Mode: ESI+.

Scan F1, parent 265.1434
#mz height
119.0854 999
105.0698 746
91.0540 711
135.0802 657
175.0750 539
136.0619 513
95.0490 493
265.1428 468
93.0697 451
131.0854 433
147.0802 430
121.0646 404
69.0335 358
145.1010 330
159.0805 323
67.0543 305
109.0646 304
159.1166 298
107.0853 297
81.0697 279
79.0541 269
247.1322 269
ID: Peaks explained: 119.0854 C9H11+, 105.0698 C8H9+. Ion formula C15H21O4+; adduct and structure open. Estimated probability 1.00. Collision energy 27.5.

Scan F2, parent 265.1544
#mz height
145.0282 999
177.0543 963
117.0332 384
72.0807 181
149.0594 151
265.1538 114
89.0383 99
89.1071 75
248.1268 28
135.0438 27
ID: Fragment formulas: 177.0543 C10H9O3+, 149.0594 C9H9O2+, 145.0282 C9H5O2+, 117.0332 C8H5O+, 89.0383 C7H5+, 72.0807 C4H10N+. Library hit: Feruloylputrescine; C14H20N2O3; [M+H]+; c1cc(C=CC(=O)NCCCCN)cc(OC)c1O. Compound class: Cinnamic acids and derivatives. Collision energy 27.5.

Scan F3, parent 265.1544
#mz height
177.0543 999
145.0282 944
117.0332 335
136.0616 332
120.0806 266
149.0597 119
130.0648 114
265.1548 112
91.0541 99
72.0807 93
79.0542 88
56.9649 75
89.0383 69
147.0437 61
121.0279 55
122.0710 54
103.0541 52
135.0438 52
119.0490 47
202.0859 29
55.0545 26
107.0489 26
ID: Characteristic ions: 177.0543 feruloyl acylium, 91.0541 benzyl/tropylium. [M+H]+ of C14H20N2O3. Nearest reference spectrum Feruloylputrescine, COc1cc(C=CC(=O)NCCCCN)ccc1O; the fit is partial, so an isomer is as likely. Compound class: Phenylpropanoids and polyketides / Cinnamic acids and derivatives. Collision energy 27.5.

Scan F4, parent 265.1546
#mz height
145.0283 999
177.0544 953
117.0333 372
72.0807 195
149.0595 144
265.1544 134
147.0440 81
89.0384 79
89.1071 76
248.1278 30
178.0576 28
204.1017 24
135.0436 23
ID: Main product ions: 177.0544 C10H9O3+, 145.0283 C9H5O2+, 117.0333 C8H5O+. Putatively Feruloylputrescine (C14H20N2O3, [M+H]+): COc1cc(C=CC(=O)NCCCCN)ccc1O. Belongs to Phenylpropanoids and polyketides > Cinnamic acids and derivatives. Collision energy 27.5.

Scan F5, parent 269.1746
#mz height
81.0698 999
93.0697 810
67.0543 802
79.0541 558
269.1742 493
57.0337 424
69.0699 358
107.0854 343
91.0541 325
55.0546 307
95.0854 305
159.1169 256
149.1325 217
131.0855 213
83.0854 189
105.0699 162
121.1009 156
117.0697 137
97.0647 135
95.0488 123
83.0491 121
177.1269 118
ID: Assigned ions: 93.0697 C7H9+, 81.0698 C6H9+. Ion formula C15H25O4+; adduct and structure open. Estimated probability 1.00. Collision energy 27.5.

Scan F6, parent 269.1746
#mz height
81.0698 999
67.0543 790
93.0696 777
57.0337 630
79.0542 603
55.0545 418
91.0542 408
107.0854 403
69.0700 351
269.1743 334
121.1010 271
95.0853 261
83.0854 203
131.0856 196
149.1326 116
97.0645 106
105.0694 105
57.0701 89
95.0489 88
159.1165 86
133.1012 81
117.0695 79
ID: Fragment formulas: 93.0696 C7H9+, 81.0698 C6H9+, 67.0543 C5H7+. Ion formula C15H25O4+; adduct and structure open. Estimated probability 1.00. Collision energy 27.5.

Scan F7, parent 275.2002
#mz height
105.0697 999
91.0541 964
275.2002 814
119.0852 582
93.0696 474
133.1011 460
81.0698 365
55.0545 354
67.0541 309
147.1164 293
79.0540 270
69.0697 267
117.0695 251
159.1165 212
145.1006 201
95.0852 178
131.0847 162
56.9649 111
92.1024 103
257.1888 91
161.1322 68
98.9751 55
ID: Fragment formulas: 119.0852 C9H11+, 105.0697 C8H9+, 91.0541 C7H7+. Ion formula C18H27O2+; adduct and structure open. Likely class: Fatty Acyls. Estimated probability 1.00. Collision energy 27.5.

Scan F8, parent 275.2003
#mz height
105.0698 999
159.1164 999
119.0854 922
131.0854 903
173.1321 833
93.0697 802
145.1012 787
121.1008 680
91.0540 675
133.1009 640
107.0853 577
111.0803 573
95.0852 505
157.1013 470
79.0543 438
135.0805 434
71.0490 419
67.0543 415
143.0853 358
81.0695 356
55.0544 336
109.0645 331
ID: Fragments: 159.1164 C12H15+, 105.0698 C8H9+. Ion formula C18H27O2+; adduct and structure open. Estimated probability 1.00. Collision energy 27.5.

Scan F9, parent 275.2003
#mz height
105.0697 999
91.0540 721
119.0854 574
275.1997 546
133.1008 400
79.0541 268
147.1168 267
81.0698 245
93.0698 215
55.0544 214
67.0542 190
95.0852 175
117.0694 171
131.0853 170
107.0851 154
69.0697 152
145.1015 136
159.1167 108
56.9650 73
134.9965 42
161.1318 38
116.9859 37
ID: Fragment formulas: 105.0697 C8H9+, 91.0540 C7H7+. Ion formula C18H27O2+; adduct and structure open. Likely class: Fatty Acyls. Estimated probability 1.00. Collision energy 27.5.

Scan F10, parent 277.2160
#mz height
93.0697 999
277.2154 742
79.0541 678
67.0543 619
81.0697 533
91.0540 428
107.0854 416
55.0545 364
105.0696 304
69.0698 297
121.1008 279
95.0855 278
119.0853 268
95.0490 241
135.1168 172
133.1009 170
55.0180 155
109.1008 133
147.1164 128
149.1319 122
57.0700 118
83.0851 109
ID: Ion formula C18H29O2+; adduct and structure open. Estimated probability 1.00. Collision energy 27.5.

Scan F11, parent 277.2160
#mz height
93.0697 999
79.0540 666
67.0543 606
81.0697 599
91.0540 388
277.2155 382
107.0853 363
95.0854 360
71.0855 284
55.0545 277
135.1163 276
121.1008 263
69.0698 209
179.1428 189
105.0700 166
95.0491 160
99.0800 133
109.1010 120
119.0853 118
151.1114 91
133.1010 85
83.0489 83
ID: Fragments: 93.0697 C7H9+, 79.0540 C6H7+, 67.0543 C5H7+. Ion formula C18H29O2+; adduct and structure open. Estimated probability 1.00. Collision energy 27.5.

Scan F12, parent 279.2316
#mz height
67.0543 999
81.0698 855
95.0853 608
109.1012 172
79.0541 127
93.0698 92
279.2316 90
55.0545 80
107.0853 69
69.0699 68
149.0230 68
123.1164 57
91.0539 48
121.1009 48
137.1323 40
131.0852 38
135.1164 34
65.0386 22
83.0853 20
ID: Ion formula C18H31O2+; adduct and structure open. Likely class: Fatty Acyls. Estimated probability 1.00. Collision energy 27.5.

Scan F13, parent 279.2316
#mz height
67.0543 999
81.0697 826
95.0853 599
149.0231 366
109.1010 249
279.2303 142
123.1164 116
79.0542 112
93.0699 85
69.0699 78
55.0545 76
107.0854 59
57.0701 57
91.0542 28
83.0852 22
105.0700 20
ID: Ion formula C18H31O2+; adduct and structure open. Likely class: Fatty Acyls. Estimated probability 1.00. Collision energy 27.5.

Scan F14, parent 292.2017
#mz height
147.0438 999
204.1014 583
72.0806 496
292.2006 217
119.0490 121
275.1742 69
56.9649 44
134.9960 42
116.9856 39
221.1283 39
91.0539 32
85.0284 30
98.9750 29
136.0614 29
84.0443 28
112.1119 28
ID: Fragment formulas: 204.1014 C12H14NO2+, 147.0438 C9H7O2+. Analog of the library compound (NCCCCNCCCNC(=O)C=Cc1ccccc1); mass difference +15.9949, +O. 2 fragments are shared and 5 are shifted. Formula C16H25N3O2, [M+H]+. Likely change: an extra oxygen (hydroxylated or oxidized form). Treat the relationship as a lead only. Collision energy 27.5.

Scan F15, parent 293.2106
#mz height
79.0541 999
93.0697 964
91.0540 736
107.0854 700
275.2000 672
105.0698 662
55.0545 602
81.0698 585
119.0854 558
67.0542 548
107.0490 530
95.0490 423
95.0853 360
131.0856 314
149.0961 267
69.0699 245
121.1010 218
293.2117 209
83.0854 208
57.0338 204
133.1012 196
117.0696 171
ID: Fragments: 93.0697 C7H9+, 79.0541 C6H7+. Ion formula C18H29O3+; adduct and structure open. Likely class: Fatty Acyls. Estimated probability 1.00. Collision energy 27.5.

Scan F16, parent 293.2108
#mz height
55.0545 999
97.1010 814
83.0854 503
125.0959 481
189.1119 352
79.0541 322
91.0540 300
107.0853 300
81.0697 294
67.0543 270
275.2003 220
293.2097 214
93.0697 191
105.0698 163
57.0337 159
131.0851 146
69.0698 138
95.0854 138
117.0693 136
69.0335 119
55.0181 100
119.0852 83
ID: Main product ions: 125.0959 C8H13O+, 97.1010 C7H13+, 83.0854 C6H11+, 55.0545 C4H7+. The ion is best explained as C18H29O3+. Collision energy 27.5.

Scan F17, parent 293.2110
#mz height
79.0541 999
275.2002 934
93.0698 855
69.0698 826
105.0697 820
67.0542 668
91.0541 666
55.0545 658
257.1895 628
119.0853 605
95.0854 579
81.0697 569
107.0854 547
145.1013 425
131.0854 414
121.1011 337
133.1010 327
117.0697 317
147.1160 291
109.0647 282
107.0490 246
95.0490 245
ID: Fragment formulas: 275.2002 C18H27O2+, 93.0698 C7H9+, 79.0541 C6H7+. C18H29O3+; most likely C18H28O3 as [M+H]+. No structure assigned. Estimated probability 0.77. Collision energy 27.5.

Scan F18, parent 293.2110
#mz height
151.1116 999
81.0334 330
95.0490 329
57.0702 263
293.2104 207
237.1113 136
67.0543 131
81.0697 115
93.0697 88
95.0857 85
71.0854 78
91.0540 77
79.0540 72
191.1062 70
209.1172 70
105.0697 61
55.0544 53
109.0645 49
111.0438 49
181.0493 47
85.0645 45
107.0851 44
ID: Assigned ions: 151.1116 C10H15O+, 95.0490 C6H7O+, 81.0334 C5H5O+. Ion formula C18H29O3+; adduct and structure open. Estimated probability 1.00. Collision energy 27.5.

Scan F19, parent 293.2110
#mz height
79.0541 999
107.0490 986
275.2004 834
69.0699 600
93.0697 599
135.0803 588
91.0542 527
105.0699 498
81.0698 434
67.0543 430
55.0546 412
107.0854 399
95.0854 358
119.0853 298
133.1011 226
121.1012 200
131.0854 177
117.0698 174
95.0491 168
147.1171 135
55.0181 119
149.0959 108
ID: Fragments: 275.2004 C18H27O2+, 135.0803 C9H11O+, 107.0490 C7H7O+, 93.0697 C7H9+, 79.0541 C6H7+, 69.0699 C5H9+. Ion formula C18H29O3+; adduct and structure open. Likely class: Fatty Acyls. Estimated probability 1.00. Collision energy 27.5.

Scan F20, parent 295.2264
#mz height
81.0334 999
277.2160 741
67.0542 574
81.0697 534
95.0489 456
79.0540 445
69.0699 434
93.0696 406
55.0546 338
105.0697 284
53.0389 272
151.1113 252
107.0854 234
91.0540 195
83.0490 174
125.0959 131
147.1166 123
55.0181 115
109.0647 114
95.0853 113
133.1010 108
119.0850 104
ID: Fragment formulas: 277.2160 C18H29O2+, 81.0334 C5H5O+. Ion formula C18H31O3+; adduct and structure open. Estimated probability 1.00. Collision energy 27.5.

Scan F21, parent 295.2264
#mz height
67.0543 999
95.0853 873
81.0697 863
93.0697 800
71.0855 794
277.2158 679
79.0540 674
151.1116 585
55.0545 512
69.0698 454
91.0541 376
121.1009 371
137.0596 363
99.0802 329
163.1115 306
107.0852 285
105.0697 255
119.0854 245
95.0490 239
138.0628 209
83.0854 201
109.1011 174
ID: Peaks explained: 95.0853 C7H11+, 93.0697 C7H9+, 81.0697 C6H9+, 67.0543 C5H7+. Ion formula C18H31O3+; adduct and structure open. Estimated probability 1.00. Collision energy 27.5.

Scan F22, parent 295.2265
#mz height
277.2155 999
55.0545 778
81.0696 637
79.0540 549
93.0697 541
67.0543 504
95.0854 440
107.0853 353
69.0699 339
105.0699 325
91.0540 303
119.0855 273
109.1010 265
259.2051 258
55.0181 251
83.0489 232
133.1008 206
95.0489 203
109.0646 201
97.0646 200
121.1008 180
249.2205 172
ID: Fragments: 277.2155 C18H29O2+, 93.0697 C7H9+, 81.0696 C6H9+, 79.0540 C6H7+, 67.0543 C5H7+, 55.0545 C4H7+. C18H31O3+; most likely C18H30O3 as [M+H]+. No structure assigned. Estimated probability 0.87. Collision energy 27.5.

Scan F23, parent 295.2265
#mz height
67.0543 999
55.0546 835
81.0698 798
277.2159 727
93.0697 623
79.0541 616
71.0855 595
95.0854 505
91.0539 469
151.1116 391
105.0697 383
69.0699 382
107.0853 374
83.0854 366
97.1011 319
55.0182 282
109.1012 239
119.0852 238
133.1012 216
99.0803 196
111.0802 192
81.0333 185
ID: Main product ions: 67.0543 C5H7+, 55.0546 C4H7+. Ion formula C18H31O3+; adduct and structure open. Estimated probability 1.00. Collision energy 27.5.

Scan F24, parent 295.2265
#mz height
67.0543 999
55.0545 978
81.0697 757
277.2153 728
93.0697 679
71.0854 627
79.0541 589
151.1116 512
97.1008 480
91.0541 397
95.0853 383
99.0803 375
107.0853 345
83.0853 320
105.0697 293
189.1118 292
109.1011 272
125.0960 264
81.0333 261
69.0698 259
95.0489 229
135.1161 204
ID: Assigned ions: 277.2153 C18H29O2+, 81.0697 C6H9+, 67.0543 C5H7+, 55.0545 C4H7+. Ion formula C18H31O3+; adduct and structure open. Estimated probability 1.00. Collision energy 27.5.

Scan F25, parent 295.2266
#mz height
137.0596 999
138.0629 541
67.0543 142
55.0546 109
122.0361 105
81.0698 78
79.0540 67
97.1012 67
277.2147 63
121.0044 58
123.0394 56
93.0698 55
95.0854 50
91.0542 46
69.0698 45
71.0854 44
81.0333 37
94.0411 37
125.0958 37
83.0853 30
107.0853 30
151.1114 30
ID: Fragment formulas: 137.0596 C8H9O2+, 67.0543 C5H7+, 55.0546 C4H7+. C18H31O3+; most likely C18H30O3 as [M+H]+. No structure assigned. Estimated probability 0.92. Collision energy 27.5.
Structure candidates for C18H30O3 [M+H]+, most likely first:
  4-(3-hydroxyundecyl)-2-methoxyphenol, CCCCCCCCC(O)CCc1ccc(O)c(OC)c1 (in silico): 9%
  4-(11-hydroxyundecyl)-2-methoxyphenol, COc1cc(CCCCCCCCCCCO)ccc1O: 8%
  4-(5-hydroxy-3-methyldecyl)-2-methoxyphenol, CCCCCC(O)CC(C)CCc1ccc(O)c(OC)c1: 7%
  4-[(3S,5S)-3-hydroxy-5-methyldecyl]-2-methoxyphenol, CCCCCC(C)CC(O)CCc1ccc(O)c(OC)c1: 5%
  none of these: 71%

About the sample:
Source given for the study: Zea mays
Acquired on: Q Exactive
Project: Reference metabolome of Zea mays, several tissues, redundant spectra removed
